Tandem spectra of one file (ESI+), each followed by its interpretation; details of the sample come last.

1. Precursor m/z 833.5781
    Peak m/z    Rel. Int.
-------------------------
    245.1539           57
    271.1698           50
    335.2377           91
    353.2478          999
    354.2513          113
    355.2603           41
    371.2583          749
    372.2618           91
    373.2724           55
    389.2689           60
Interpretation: Unknown. Retention time: 12.8 min.

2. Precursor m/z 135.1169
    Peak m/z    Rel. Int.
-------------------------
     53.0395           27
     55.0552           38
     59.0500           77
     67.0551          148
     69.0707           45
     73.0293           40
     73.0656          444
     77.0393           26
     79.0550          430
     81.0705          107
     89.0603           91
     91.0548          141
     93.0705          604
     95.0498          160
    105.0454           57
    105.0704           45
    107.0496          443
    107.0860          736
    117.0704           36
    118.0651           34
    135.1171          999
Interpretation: Composition C10H15+; not identified further. May be an in-source fragment. Estimated probability 1.00. Retention time: 12.7 min.
Peaks:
55.0552: C4H7+ (loss of C6H8)
67.0551: C5H7+ (loss of C5H8)
69.0707: C5H9+ (loss of C5H6)
79.0550: C6H7+ (loss of C4H8)
81.0705: C6H9+ (loss of C4H6)
91.0548: C7H7+ (loss of C3H8)
93.0705: C7H9+ (loss of C3H6)
105.0704: C8H9+ (loss of C2H6)
107.0860: C8H11+ (loss of C2H4)
135.1171: precursor

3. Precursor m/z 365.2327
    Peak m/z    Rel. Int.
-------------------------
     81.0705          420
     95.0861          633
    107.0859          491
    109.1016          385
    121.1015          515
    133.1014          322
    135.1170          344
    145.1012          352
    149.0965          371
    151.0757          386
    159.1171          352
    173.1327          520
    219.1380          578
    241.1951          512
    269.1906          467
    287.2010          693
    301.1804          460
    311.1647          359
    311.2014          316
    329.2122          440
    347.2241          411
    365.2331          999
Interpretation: Composition C21H33O5+; not identified further. Estimated probability 1.00. Retention time: 13.2 min.
Peaks:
81.0705: C6H9+
95.0861: C7H11+
107.0859: C8H11+
109.1016: C8H13+
121.1015: C9H13+
133.1014: C10H13+
135.1170: C10H15+
145.1012: C11H13+
149.0965: C10H13O+
151.0757: C9H11O2+
159.1171: C12H15+
173.1327: C13H17+
219.1380: C14H19O2+
241.1951: C18H25+
269.1906: C19H25O+ (loss of C2H8O4)
287.2010: C19H27O2+ (loss of C2H6O3)
301.1804: C19H25O3+ (loss of C2H8O2)
311.2014: C21H27O2+ (loss of 3 H2O)
329.2122: C21H29O3+ (loss of 2 H2O)
347.2241: C21H31O4+ (loss of H2O)
365.2331: precursor

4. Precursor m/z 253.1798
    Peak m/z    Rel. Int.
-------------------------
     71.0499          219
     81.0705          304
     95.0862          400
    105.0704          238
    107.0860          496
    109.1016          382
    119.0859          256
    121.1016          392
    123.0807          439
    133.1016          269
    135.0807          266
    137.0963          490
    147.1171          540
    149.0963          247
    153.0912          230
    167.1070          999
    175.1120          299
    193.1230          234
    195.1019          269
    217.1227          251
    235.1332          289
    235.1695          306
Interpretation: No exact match. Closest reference: 5-hydroxyculmorin, CC1(C)C(O)CCC2(C)C3C(O)CC2(C)C(O)C31 ([M+H-2H2O]+ 219.1743), shifted by +34.0055 (+H2O2). (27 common, 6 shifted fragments) Ion formula C15H25O3+. The scaffold is a hypothesis. Retention time: 13.1 min.
Peaks:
71.0499: C4H7O+
81.0705: C6H9+
95.0862: C7H11+
105.0704: C8H9+
107.0860: C8H11+
109.1016: C8H13+
119.0859: C9H11+
121.1016: C9H13+
123.0807: C8H11O+
133.1016: C10H13+
135.0807: C9H11O+
137.0963: C9H13O+
147.1171: C11H15+
149.0963: C10H13O+
153.0912: C9H13O2+
167.1070: C10H15O2+ (loss of C5H10O)
193.1230: C12H17O2+ (loss of C3H8O)
235.1695: C15H23O2+ (loss of H2O)

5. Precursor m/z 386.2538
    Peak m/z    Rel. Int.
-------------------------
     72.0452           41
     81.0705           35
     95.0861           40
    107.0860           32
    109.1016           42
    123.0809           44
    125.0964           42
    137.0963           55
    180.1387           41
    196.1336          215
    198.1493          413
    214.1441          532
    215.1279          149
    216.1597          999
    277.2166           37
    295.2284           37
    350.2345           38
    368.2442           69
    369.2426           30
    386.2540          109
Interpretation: C20H36NO6+; most likely C20H35NO6 as [M+H]+. No structure assigned. Estimated probability 0.94. Retention time: 13.2 min.
Peaks:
72.0452: C3H6NO+
95.0861: C7H11+
109.1016: C8H13+
123.0809: C8H11O+
125.0964: C8H13O+
137.0963: C9H13O+
180.1387: C11H18NO+
196.1336: C11H18NO2+
198.1493: C11H20NO2+
214.1441: C11H20NO3+
215.1279: C11H19O4+
216.1597: C11H22NO3+
368.2442: C20H34NO5+ (loss of H2O)
386.2540: precursor

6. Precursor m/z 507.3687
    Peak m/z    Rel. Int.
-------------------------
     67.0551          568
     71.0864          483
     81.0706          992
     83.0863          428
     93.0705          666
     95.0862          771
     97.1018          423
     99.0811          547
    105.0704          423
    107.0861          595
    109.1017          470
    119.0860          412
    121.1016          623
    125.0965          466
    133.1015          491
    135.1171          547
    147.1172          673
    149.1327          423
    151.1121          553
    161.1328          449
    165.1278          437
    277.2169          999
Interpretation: C30H51O6+; most likely C30H50O6 as [M+H]+. No structure assigned. Estimated probability 0.72. Retention time: 12.9 min.
Peaks:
67.0551: C5H7+
71.0864: C5H11+
81.0706: C6H9+
83.0863: C6H11+
93.0705: C7H9+
95.0862: C7H11+
97.1018: C7H13+
99.0811: C6H11O+
105.0704: C8H9+
107.0861: C8H11+
109.1017: C8H13+
119.0860: C9H11+
121.1016: C9H13+
125.0965: C8H13O+
133.1015: C10H13+
135.1171: C10H15+
147.1172: C11H15+
149.1327: C11H17+
151.1121: C10H15O+
161.1328: C12H17+
165.1278: C11H17O+
277.2169: C18H29O2+

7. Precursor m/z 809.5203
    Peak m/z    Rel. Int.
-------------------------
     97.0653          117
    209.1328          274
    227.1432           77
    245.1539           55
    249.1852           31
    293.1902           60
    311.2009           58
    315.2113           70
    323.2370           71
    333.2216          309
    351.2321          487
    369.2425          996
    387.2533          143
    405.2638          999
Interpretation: Composition C48H73O10+; not identified further. Likely class: Steroids and steroid derivatives. Estimated probability 0.98. Retention time: 13.0 min.
Peaks:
97.0653: C6H9O+
209.1328: C16H17+
227.1432: C16H19O+
245.1539: C16H21O2+
293.1902: C21H25O+
311.2009: C21H27O2+
315.2113: C24H27+
323.2370: C23H31O+
333.2216: C24H29O+
351.2321: C24H31O2+
369.2425: C24H33O3+
387.2533: C24H35O4+
405.2638: C24H37O5+

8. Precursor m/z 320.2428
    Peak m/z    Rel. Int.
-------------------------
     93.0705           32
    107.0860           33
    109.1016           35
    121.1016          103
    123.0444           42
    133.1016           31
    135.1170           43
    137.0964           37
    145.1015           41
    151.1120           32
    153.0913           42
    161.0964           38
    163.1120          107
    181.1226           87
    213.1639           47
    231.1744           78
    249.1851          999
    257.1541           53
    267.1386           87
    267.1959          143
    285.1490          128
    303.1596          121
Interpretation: C16H34NO5+; most likely C16H30O5 as [M+NH4]+. No structure assigned. Likely class: Fatty Acyls. Estimated probability 0.97. Retention time: 13.0 min.
Peaks:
121.1016: C9H13+
123.0444: C7H7O2+
135.1170: C10H15+
145.1015: C11H13+
153.0913: C9H13O2+
163.1120: C11H15O+
231.1744: C16H23O+ (loss of H11NO4)
249.1851: C16H25O2+ (loss of H9NO3)
267.1959: C16H27O3+ (loss of 2 H2O + NH3)

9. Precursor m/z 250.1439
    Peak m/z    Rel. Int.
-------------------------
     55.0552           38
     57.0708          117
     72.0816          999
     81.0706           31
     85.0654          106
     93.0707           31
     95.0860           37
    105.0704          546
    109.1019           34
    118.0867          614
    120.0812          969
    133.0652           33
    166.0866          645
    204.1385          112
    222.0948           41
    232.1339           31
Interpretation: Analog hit: Phe-C6:0 | CCCCCC(=O)NC(Cc1ccccc1)C(=O)O | [M+H]+ | delta -14.0157 | -CH2. (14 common, 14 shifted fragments) So [M+H]+ of C14H19NO3. Suggests one CH2 fewer (demethylated form or lower homolog). Retention time: 12.8 min.
Peaks:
55.0552: C4H7+
57.0708: C4H9+
72.0816: C4H10N+
81.0706: C6H9+
85.0654: C5H9O+
93.0707: C7H9+
95.0860: C7H11+
105.0704: C8H9+
109.1019: C8H13+
118.0867: C5H12NO2+
120.0812: C8H10N+
133.0652: C9H9O+
166.0866: C9H12NO2+ (loss of C5H8O)
204.1385: C13H18NO+ (loss of CH2O2)

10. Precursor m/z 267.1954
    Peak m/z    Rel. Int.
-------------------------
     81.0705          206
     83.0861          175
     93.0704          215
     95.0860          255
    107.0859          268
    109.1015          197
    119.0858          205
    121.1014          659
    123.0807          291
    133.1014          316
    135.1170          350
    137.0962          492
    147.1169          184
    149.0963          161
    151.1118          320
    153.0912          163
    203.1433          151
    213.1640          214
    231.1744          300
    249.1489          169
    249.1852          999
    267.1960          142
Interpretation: Level 3: related to FA 18:2;O, with -C2H6 (-30.0470 Da). (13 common, 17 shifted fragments) Formula C16H26O3, [M+H]+. The scaffold is a hypothesis. Retention time: 13.0 min.
Peaks:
81.0705: C6H9+
83.0861: C6H11+
93.0704: C7H9+
95.0860: C7H11+
107.0859: C8H11+
109.1015: C8H13+
119.0858: C9H11+
121.1014: C9H13+
123.0807: C8H11O+
133.1014: C10H13+
135.1170: C10H15+
137.0962: C9H13O+
147.1169: C11H15+
149.0963: C10H13O+
151.1118: C10H15O+
213.1640: C16H21+ (loss of 3 H2O)
231.1744: C16H23O+ (loss of 2 H2O)
249.1852: C16H25O2+ (loss of H2O)
267.1960: precursor

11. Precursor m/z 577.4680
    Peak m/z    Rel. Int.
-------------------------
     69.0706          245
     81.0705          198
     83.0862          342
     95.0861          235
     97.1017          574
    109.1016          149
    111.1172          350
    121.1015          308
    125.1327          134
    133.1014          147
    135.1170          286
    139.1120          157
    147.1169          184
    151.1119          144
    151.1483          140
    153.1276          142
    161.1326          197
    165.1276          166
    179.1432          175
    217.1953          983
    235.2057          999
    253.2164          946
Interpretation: Composition C32H65O8+; not identified further. Estimated probability 1.00. Retention time: 13.2 min.
Peaks:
69.0706: C5H9+
81.0705: C6H9+
83.0862: C6H11+
95.0861: C7H11+
97.1017: C7H13+
109.1016: C8H13+
111.1172: C8H15+
121.1015: C9H13+
125.1327: C9H17+
133.1014: C10H13+
135.1170: C10H15+
139.1120: C9H15O+
147.1169: C11H15+
151.1119: C10H15O+
151.1483: C11H19+
153.1276: C10H17O+
161.1326: C12H17+
165.1276: C11H17O+
179.1432: C12H19O+
217.1953: C16H25+
235.2057: C16H27O+
253.2164: C16H29O2+
Candidates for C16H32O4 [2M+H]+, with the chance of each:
0.19 10,16-dihydroxyhexadecanoic acid, O=C(O)CCCCCCCCC(O)CCCCCCO
0.08 9,16-dihydroxy-palmitic acid, O=C(O)CCCCCCCC(O)CCCCCCCO
0.05 11,16-dihydroxyhexadecanoic acid, O=C(O)CCCCCCCCCC(O)CCCCCO
0.04 6,16-dihydroxyhexadecanoic acid, O=C(O)CCCCC(O)CCCCCCCCCCO
0.03 7,16-dihydroxyhexadecanoic acid, O=C(O)CCCCCC(O)CCCCCCCCCO
0.61 something else

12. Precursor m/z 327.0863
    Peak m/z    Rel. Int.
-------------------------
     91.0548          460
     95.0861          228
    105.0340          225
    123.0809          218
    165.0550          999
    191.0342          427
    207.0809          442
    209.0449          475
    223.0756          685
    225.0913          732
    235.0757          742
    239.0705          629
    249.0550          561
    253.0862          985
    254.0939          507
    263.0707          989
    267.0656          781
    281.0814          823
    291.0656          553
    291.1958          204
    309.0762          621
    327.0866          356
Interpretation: Composition C18H15O6+; not identified further. Estimated probability 0.99. Retention time: 13.0 min.
Peaks:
91.0548: C7H7+
105.0340: C7H5O+
165.0550: C9H9O3+
191.0342: C10H7O4+
207.0809: C15H11O+
209.0449: C10H9O5+
223.0756: C15H11O2+
225.0913: C15H13O2+
235.0757: C16H11O2+ (loss of C2H4O4)
239.0705: C15H11O3+ (loss of C3H4O3)
249.0550: C16H9O3+ (loss of C2H6O3)
253.0862: C16H13O3+ (loss of C2H2O3)
254.0939: C16H14O3+•
263.0707: C17H11O3+ (loss of CH2O2 + H2O)
267.0656: C16H11O4+ (loss of C2H4O2)
281.0814: C17H13O4+ (loss of CH2O2)
291.0656: C18H11O4+ (loss of 2 H2O)
309.0762: C18H13O5+ (loss of H2O)
327.0866: precursor

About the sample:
Organism or sample type: Mus musculus
Acquired on: Q-Exactive
Preparation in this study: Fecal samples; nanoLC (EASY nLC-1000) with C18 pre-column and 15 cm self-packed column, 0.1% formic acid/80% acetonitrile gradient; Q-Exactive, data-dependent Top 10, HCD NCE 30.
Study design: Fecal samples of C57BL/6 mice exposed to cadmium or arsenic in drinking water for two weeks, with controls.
Method: nanoLC Q-Exactive positive DDA
Material: feces
Medium: drinking water
Time: 2 weeks exposure
Strain: C57BL/6
Study: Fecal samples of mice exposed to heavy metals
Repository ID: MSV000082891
